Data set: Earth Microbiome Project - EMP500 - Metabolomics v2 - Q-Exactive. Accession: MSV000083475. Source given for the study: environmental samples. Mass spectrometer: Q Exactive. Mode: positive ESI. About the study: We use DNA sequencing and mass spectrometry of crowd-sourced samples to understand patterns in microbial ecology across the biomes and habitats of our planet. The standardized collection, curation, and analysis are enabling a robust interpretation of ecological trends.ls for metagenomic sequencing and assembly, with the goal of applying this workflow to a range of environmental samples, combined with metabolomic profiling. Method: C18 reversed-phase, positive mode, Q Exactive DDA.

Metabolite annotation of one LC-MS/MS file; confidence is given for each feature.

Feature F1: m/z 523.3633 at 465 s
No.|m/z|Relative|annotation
1|67.0546|8|C5H7+
2|79.0545|5|C6H7+
3|81.0701|99|C6H9+
4|95.0856|82|C7H11+
5|99.0805|83|C6H11O+
6|123.0804|100|C8H11O+
7|123.1164|4|C9H15+
8|141.0910|92|C8H13O2+
9|159.1016|20|C8H15O3+
10|189.1638|7|C14H21+
ID: Tentative composition C30H51O7+.

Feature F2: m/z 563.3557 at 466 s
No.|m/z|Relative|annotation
1|181.0835|24|C8H14NaO3+
2|269.1011|4|C13H17O6+
3|339.1777|29|C16H28NaO6+
4|405.2610|45|C22H38NaO5+
5|563.3552|100|C30H52NaO8+ precursor
ID: Likely formula C30H52O8 ([M+Na]+, ion C30H52NaO8+).

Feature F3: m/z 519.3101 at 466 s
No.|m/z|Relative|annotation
1|69.0702|12|C5H9+
2|81.0701|24|C6H9+
3|95.0855|19|C7H11+
4|105.0335|67|C7H5O+
5|195.0286|11|C9H7O5+
6|217.0860|30|C13H13O3+
7|231.0653|24|C13H11O4+
8|249.0759|15|C13H13O5+
9|255.0651|33|C15H11O4+
10|273.1486|9|C17H21O3+
11|309.1121|71|C19H17O4+
12|311.1276|21|C19H19O4+
13|327.1227|100|C19H19O5+
14|451.2476|11|C28H35O5+ loss of C5H8
ID: Ion formula C33H43O5+; adduct and structure open.

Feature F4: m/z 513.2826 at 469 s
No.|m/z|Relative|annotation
1|81.0701|11|C6H9+
2|95.0853|18|C7H11+
3|105.0335|9|C7H5O+
4|109.1014|10|C8H13+
5|121.1012|9|
6|123.0803|8|C8H11O+
7|131.0856|8|C10H11+
8|145.1011|11|C11H13+
9|159.1169|11|C12H15+
10|209.0779|14|C9H14NaO4+
11|283.2061|30|C20H27O+
12|393.2404|20|C24H34NaO3+
13|411.2501|100|C24H36NaO4+
14|513.2812|30|C28H42NaO7+ precursor
ID: Likely formula C28H42O7 ([M+Na]+, ion C28H42NaO7+).
Structure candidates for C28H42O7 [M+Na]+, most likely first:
  C=CC(=C)CCC1(C)C(C)CCC23C(OC(C)=O)OC(OC(C)=O)C2CC(OC(=O)C(C)C)CC13 (0.19)
  not listed (0.81)

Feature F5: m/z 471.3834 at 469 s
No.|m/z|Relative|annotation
1|69.0703|17|C5H9+
2|81.0701|22|C6H9+
3|95.0856|41|C7H11+
4|107.0855|35|C8H11+
5|109.1012|24|C8H13+
6|121.1012|33|
7|135.1167|22|
8|147.1167|22|C11H15+
9|149.1324|26|C11H17+
10|163.1482|26|C12H19+
11|173.1326|33|C13H17+
12|191.1430|18|
13|237.1486|100|
14|471.3892|19|
ID: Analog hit: Dipterocarpol | CC(C)=CCCC(C)(O)C1CCC2(C)C1CCC1C3(C)CCC(=O)C(C)(C)C3CCC12C | [M+H-H2O]+ | delta +46.0055 | +CH2O2. 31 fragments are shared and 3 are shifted. Ion formula C31H51O3+. The link is tentative.

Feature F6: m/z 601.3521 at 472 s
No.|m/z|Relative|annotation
1|57.0704|4|C4H9+
2|69.0702|9|C5H9+
3|81.0701|31|C6H9+
4|95.0855|29|C7H11+
5|137.1325|12|C10H17+
6|153.0182|22|C7H5O4+
7|231.0651|8|C13H11O4+
8|285.0393|100|C15H9O6+
9|309.1118|6|C19H17O4+
10|341.1019|13|C19H17O6+
11|407.1481|5|C24H23O6+
12|409.1644|36|C24H25O6+
13|465.2271|9|C28H33O6+
ID: Likely formula C38H48O6 ([M+H]+, ion C38H49O6+).

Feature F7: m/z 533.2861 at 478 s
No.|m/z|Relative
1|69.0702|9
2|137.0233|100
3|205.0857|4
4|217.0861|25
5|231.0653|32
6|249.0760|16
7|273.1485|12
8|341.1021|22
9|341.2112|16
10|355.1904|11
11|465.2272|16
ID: No confident match or formula.

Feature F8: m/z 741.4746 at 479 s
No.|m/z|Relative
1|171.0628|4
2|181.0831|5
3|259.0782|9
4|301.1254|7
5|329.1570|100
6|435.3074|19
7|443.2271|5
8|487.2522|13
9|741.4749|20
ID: Unassigned.

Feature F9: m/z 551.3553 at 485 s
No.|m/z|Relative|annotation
1|265.1775|5|C14H26NaO3+
2|309.1673|79|C15H26NaO5+
3|407.2769|17|C22H40NaO5+
4|551.3550|100|C29H52NaO8+ precursor
ID: Likely formula C29H52O8 ([M+Na]+, ion C29H52NaO8+).

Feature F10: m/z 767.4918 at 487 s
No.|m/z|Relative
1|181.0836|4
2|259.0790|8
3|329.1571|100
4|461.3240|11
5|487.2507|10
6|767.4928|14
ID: No confident match or formula.

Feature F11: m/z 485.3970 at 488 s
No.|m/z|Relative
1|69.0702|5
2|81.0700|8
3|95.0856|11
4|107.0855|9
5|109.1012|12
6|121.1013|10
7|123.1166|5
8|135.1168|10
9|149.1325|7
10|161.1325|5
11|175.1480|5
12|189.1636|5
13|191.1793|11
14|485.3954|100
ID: Unassigned.

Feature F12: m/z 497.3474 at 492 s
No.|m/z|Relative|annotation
1|67.0546|9|C5H7+
2|81.0701|10|C6H9+
3|83.0857|12|C6H11+
4|95.0492|15|C6H7O+
5|95.0856|27|C7H11+
6|97.1013|9|C7H13+
7|109.1012|26|C8H13+
8|113.0597|100|C6H9O2+
9|125.0961|13|C8H13O+
10|143.1067|9|C8H15O2+
11|165.1639|21|C12H21+
12|183.1744|40|C12H23O+
13|189.1638|7|C14H21+
14|207.1745|7|C14H23O+
ID: Ion formula C28H49O7+; adduct and structure open.

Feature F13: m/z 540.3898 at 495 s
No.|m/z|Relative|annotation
1|81.0701|12|C6H9+
2|95.0856|60|C7H11+
3|99.0805|14|C6H11O+
4|123.0804|24|C8H11O+
5|141.0910|100|C8H13O2+
6|159.1015|7|C8H15O3+
7|189.1637|5|C14H21+
8|207.1744|6|C14H23O+
ID: Tentative composition C30H54NO7+.

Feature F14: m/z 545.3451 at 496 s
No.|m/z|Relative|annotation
1|163.0729|19|C8H12NaO2+
2|181.0835|3|C8H14NaO3+
3|202.9966|1|
4|251.0897|3|C11H16NaO5+
5|306.3308|1|
6|321.1674|24|C16H26NaO5+
7|340.8644|1|
8|405.2608|15|C22H38NaO5+
9|545.3447|100|C30H50NaO7+ precursor
ID: Likely formula C30H50O7 ([M+Na]+, ion C30H50NaO7+).
Structure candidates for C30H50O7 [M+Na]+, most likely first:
  nahuoic acid A, CC(=CC1C(C(C)=CCC(O)CC(O)C(C)C(O)C(C)C)C(C)=CC2(C)C(O)CC(O)C(C)C12)C(=O)O (0.07)
  CCC(OC)C(C)C1OC1C(O)C(C)C=CC=C(C)C1OC(=O)CC(O)CCC(C)(O)C(C)C=CC1C (0.04)
  CCC(=O)CCCC1OC(=O)C=CC=CCC(O)CC(O)C(C)(O)C(O)C(C)CC(C)=CC(C)CC1C (in silico) (0.03)
  not listed (0.86)

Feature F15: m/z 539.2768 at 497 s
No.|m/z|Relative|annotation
1|81.0701|16|C6H9+
2|95.0855|24|C7H11+
3|97.0649|21|C6H9O+
4|123.0804|16|C8H11O+
5|165.0907|14|C10H13O2+
6|207.1014|15|C12H15O3+
7|249.1121|46|C14H17O4+
8|251.0316|11|C13H8NaO4+
9|280.0342|100|C14H9NaO5+•
10|281.0422|15|C14H10NaO5+
11|331.0937|16|C19H16NaO4+
12|333.1085|10|
13|349.1051|10|C19H18NaO5+
14|539.2764|88|C33H40NaO5+ precursor
ID: Ion formula C33H40NaO5+; adduct and structure open. Another ion of the same compound would help confirm this.

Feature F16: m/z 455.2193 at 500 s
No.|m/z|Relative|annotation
1|303.0630|7|C17H12NaO4+
2|315.0628|8|C18H12NaO4+
3|331.0942|19|C19H16NaO4+
4|343.0941|33|C20H16NaO4+
5|371.1255|91|C22H20NaO4+ loss of C6H12
6|386.1490|100|C23H23NaO4+•
7|387.1569|9|C23H24NaO4+ loss of C5H8
8|437.3400|4|
9|455.2195|20|C28H32NaO4+ precursor
ID: Likely formula C28H32O4 ([M+Na]+, ion C28H32NaO4+).
Structure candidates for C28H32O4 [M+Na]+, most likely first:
  CC(C)=CCC1(CC=C(C)C)C(O)=C(C(=O)c2ccccc2)C(=O)C2=C1OC(C)(C)C=C2 (0.46)
  CC(C)=CCOc1cccc2c(=O)c3c(OCC=C(C)C)c(CC=C(C)C)ccc3oc12 (0.03)
  not listed (0.51)

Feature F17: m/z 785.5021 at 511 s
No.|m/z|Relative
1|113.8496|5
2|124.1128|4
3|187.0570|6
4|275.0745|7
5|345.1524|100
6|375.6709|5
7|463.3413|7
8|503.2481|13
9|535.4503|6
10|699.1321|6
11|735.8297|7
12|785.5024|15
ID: Unassigned.

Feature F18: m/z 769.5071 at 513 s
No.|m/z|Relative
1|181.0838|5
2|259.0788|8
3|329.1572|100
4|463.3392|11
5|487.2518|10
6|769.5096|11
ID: Unassigned.

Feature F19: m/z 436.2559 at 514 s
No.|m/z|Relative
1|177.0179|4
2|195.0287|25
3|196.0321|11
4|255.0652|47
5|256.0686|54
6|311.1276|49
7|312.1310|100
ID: Unassigned.

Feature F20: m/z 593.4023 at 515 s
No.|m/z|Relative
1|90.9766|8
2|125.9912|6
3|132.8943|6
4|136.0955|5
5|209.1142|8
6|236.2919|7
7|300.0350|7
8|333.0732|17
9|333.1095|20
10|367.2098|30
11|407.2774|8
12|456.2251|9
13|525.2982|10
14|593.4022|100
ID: Unassigned.

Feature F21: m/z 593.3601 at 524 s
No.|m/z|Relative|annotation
1|277.0473|23|C15H10NaO4+
2|289.0474|20|C16H10NaO4+
3|317.0785|15|C18H14NaO4+
4|331.0938|5|C19H16NaO4+
5|332.1020|24|C19H17NaO4+•
6|333.0752|4|
7|333.1097|100|C19H18NaO4+
8|401.1720|4|C24H26NaO4+
9|455.2198|6|C28H32NaO4+
10|469.2368|7|
11|481.2346|8|C30H34NaO4+
12|524.2889|11|C33H41NaO4+•
13|525.2971|6|C33H42NaO4+ loss of C5H8
ID: Likely formula C38H50O4 ([M+Na]+, ion C38H50NaO4+).
Structure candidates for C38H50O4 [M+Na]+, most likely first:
  13,14-didehydoxyisogarcinol, CC(C)=CCC1CC23CC(CC=C(C)C)C(C)(C)C(CC=C(C)C)(C(=O)C(C(=O)c4ccccc4)=C2OC1(C)C)C3=O (0.06)
  CC(C)=CCCC1(C)C(CC=C(C)C)CC2(CC=C(C)C)C(=O)C(CC=C(C)C)=C(O)C1(C(=O)c1ccccc1)C2=O (in silico) (0.06)
  CC(C)=CCCC1(C)C(CC=C(C)C)CC2(CC=C(C)C)C(=O)C1(CC=C(C)C)C(=O)C(C(=O)c1ccccc1)=C2O (0.06)
  not listed (0.82)

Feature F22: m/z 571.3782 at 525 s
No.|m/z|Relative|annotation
1|105.0335|27|C7H5O+
2|109.1013|4|C8H13+
3|177.0183|20|C9H5O4+
4|179.0340|6|C9H7O4+
5|195.0288|43|
6|219.1020|6|C13H15O3+
7|233.0814|5|C13H13O4+
8|243.0658|4|C14H11O4+
9|255.0654|100|C15H11O4+
10|257.0809|16|C15H13O4+
11|309.1119|6|C19H17O4+
12|311.1278|75|C19H19O4+
13|447.2526|9|C29H35O4+
ID: Ion formula C38H51O4+; adduct and structure open.

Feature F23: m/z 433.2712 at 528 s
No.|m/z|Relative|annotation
1|69.0703|5|C5H9+
2|105.0336|15|C7H5O+
3|173.0210|100|C8H6NaO3+
4|231.0654|7|
5|249.0757|5|
6|309.1123|29|
7|433.2740|20|C27H38NaO3+ precursor
ID: Ion formula C27H38NaO3+; adduct and structure open. Another ion of the same compound would help confirm this.

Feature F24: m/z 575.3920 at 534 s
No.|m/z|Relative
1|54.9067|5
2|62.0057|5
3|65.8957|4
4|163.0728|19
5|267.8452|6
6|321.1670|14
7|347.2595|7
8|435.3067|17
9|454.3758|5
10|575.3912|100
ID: No annotation.

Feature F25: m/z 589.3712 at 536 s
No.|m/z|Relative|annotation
1|81.0699|11|C6H9+
2|95.0855|40|C7H11+
3|123.0803|19|C8H11O+
4|141.0910|32|C8H13O2+
5|163.0730|39|C8H12NaO2+
6|223.0955|7|
7|273.8975|5|
8|303.1575|7|C16H24NaO4+
9|335.9276|5|
10|363.1775|30|C18H28NaO6+
11|449.2857|15|
12|529.3494|11|C30H50NaO6+ loss of C2H4O2
13|581.0112|5|
14|589.3707|100|C32H54NaO8+ precursor
ID: Likely formula C32H54O8 ([M+Na]+, ion C32H54NaO8+).

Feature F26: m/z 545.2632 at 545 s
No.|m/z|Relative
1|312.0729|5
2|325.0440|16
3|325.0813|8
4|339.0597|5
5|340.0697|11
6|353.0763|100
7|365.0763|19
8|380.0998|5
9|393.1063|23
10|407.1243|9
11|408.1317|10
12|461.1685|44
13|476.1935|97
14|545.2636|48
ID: Unknown.

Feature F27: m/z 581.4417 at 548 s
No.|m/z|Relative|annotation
1|67.0546|8|C5H7+
2|79.0544|6|C6H7+
3|81.0701|76|C6H9+
4|95.0856|96|C7H11+
5|99.0805|71|C6H11O+
6|123.0805|100|C8H11O+
7|141.0908|89|C8H13O2+
8|159.1014|19|C8H15O3+
9|169.1225|17|C10H17O2+
10|173.0419|6|
11|420.0820|5|
12|543.8550|5|
13|553.9657|5|
ID: Best formula C34H60O7 as [M+H]+; not identified further.

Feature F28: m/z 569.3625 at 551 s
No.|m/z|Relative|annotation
1|69.0702|6|C5H9+
2|105.0335|42|C7H5O+
3|231.0652|20|C13H11O4+
4|249.0757|10|
5|309.1121|100|C19H17O4+
6|377.1747|4|C24H25O4+
ID: Ion formula C38H49O4+; adduct and structure open.

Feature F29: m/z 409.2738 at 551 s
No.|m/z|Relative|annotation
1|69.0702|12|C5H9+
2|81.0701|11|C6H9+
3|93.0701|10|C7H9+
4|95.0856|11|C7H11+
5|107.0855|10|C8H11+
6|109.1012|13|C8H13+
7|123.1169|14|C9H15+
8|217.0860|53|C13H13O3+
9|219.1017|100|C13H15O3+
10|233.1166|14|C14H17O3+
11|261.1485|9|C16H21O3+
12|273.1483|29|
13|285.1480|17|C18H21O3+
14|409.2738|63|C27H37O3+ precursor
ID: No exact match. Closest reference: 4-hydroxy-3-[(2E,6E)-4-hydroxy-3,7,11-trimethyldodeca-2,6,10-trienyl]benzoic acid, CC(C)=CCCC(C)=CCC(O)C(C)=CCc1cc(C(=O)O)ccc1O ([M+H-H2O]+ 341.2111), shifted by +68.0626 (+C5H8). (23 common, 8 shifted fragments) That gives C27H37O3+. Treat the relationship as a lead only.

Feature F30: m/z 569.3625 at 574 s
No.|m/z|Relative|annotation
1|105.0336|41|C7H5O+
2|195.0285|6|
3|217.0860|11|C13H13O3+
4|231.0653|30|C13H11O4+
5|249.0745|14|
6|309.0747|5|
7|309.1121|100|C19H17O4+
8|377.1732|7|
ID: Ion formula C38H49O4+; adduct and structure open.
